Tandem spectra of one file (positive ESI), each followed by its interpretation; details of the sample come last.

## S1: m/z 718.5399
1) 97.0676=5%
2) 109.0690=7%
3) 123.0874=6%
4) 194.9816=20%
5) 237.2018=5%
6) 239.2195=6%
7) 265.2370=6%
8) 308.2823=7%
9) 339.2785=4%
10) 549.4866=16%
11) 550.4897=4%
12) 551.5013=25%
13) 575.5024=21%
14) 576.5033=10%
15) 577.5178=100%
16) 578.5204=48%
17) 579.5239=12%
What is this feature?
Lipid: PE 34:1 (C39H76NO8P, [M+H]+). Only the total of carbons and double bonds is known. RT 6.9 min.
Assigned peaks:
  577.5178 C37H69O4+
  575.5024 C37H67O4+
  549.4866 C35H65O4+

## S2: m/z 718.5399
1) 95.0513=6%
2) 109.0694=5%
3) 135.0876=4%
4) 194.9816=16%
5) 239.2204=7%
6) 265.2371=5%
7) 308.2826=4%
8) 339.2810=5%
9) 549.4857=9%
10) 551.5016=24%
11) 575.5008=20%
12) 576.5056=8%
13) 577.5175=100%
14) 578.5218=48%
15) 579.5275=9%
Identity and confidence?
Level 3: PE 34:1 | C39H76NO8P | [M+H]+. Sum composition; the individual chains are not resolved. RT 6.9 min.
Assigned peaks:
  577.5175 C37H69O4+
  551.5016 C35H67O4+

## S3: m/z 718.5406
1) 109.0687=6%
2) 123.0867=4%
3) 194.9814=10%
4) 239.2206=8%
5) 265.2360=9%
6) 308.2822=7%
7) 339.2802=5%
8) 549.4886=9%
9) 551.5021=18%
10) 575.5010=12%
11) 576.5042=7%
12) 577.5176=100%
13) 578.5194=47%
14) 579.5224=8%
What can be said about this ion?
phosphatidylethanolamine; PE 34:1; C39H76NO8P; [M+H]+. RT 6.9 min.
Assigned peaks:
  577.5176 C37H69O4+
  551.5021 C35H67O4+
  549.4886 C35H65O4+

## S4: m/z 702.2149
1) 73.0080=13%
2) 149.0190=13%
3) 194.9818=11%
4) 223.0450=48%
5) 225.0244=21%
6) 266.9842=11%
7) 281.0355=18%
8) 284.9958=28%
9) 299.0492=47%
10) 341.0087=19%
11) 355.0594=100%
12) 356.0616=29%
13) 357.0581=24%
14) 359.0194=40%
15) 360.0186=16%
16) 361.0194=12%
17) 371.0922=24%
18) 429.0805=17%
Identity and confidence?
Formula C30H34F3N3O13 ([M+H]+), rings plus double bonds: 14. No structure assigned. RT 7.0 min.
Assigned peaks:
  225.0244 C6H9O9+
  223.0450 C7H11O8+

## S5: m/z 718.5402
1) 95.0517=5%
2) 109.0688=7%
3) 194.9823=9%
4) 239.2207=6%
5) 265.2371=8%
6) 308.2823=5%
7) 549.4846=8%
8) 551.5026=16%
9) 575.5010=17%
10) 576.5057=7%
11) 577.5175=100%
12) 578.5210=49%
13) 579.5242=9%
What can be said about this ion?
PE 34:1, C39H76NO8P, [M+H]+; phosphatidylethanolamine by its class-specific fragments. RT 7.0 min.
Assigned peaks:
  577.5175 C37H69O4+
  551.5026 C35H67O4+

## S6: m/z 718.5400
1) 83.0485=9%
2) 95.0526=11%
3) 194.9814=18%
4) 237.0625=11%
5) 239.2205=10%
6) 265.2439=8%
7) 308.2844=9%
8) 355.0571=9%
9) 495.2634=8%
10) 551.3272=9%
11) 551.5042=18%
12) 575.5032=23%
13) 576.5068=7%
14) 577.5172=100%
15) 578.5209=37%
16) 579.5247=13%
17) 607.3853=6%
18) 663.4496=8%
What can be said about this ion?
Fragments are those of a phosphatidylethanolamine. Mass fits PE 34:1, C39H76NO8P, as [M+H]+. Only the total of carbons and double bonds is known. RT 7.5 min.
Assigned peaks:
  577.5172 C37H69O4+
  575.5032 C37H67O4+
  551.5042 C35H67O4+
  237.0625 C11H11NO5+•
  83.0485 C5H7O+

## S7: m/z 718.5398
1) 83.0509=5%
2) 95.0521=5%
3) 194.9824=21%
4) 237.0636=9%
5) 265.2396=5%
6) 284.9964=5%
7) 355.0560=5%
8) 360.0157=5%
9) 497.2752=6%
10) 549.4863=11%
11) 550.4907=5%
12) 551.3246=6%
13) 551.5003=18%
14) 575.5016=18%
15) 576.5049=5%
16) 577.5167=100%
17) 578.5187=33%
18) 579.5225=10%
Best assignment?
Level 3: PE 34:1 | C39H76NO8P | [M+H]+. Sum composition; the individual chains are not resolved. RT 7.5 min.
Assigned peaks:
  575.5016 C37H67O4+
  549.4863 C35H65O4+

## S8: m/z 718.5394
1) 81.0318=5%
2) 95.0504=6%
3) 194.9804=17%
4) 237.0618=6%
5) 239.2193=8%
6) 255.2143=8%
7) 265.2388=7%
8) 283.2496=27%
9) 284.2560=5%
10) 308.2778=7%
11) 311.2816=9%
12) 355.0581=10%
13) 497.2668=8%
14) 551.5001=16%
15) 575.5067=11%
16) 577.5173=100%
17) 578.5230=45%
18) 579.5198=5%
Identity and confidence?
Fragments are those of a phosphatidylethanolamine. Mass fits PE 34:1, C39H76NO8P, as [M+H]+. Only the total of carbons and double bonds is known. RT 7.6 min.
Assigned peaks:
  577.5173 C37H69O4+

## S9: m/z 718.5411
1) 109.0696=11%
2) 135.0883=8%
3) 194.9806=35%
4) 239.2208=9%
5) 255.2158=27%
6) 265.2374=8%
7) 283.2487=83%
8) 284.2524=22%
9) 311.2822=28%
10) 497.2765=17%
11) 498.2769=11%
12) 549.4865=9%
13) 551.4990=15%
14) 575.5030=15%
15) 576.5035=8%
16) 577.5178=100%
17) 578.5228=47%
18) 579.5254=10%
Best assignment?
Lipid: PE 34:1 (C39H76NO8P, [M+H]+). Sum composition; the individual chains are not resolved. RT 7.6 min.
Assigned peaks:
  577.5178 C37H69O4+
  575.5030 C37H67O4+
  549.4865 C35H65O4+

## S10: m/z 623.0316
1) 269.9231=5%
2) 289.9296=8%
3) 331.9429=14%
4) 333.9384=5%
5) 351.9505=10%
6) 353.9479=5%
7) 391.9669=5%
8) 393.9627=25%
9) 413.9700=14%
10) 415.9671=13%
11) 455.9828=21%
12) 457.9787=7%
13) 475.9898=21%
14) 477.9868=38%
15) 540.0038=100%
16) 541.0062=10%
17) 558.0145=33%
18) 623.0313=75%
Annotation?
Unassigned. RT 7.6 min.

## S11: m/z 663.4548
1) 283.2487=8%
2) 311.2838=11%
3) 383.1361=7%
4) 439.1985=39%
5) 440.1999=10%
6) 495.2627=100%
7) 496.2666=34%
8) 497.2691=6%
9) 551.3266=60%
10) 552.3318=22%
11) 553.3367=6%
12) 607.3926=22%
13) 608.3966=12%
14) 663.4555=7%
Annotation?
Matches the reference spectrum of Tris(2,4-di-tert-butylphenyl)phosphate. Formula C42H63O4P, ion [M+H]+, structure CC(C)(C)c1ccc(OP(=O)(Oc2ccc(C(C)(C)C)cc2C(C)(C)C)Oc2ccc(C(C)(C)C)cc2C(C)(C)C)c(C(C)(C)C)c1. Belongs to Organic acids and derivatives / Organic phosphoric acids and derivatives. RT 8.3 min.
Assigned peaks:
  663.4555 precursor
  607.3926 C38H56O4P+ (C4H8 lost)
  551.3266 C34H48O4P+

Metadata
Source given for the study: Skin microbe isolates
Acquired on: impact HD
Sample metadata: setting: human skin isolate; extract: SPE HLB, 100% MeOH elution; medium: TSB; material: culture extract of skin isolate
Data set: Human Skin Microbiome Isolates
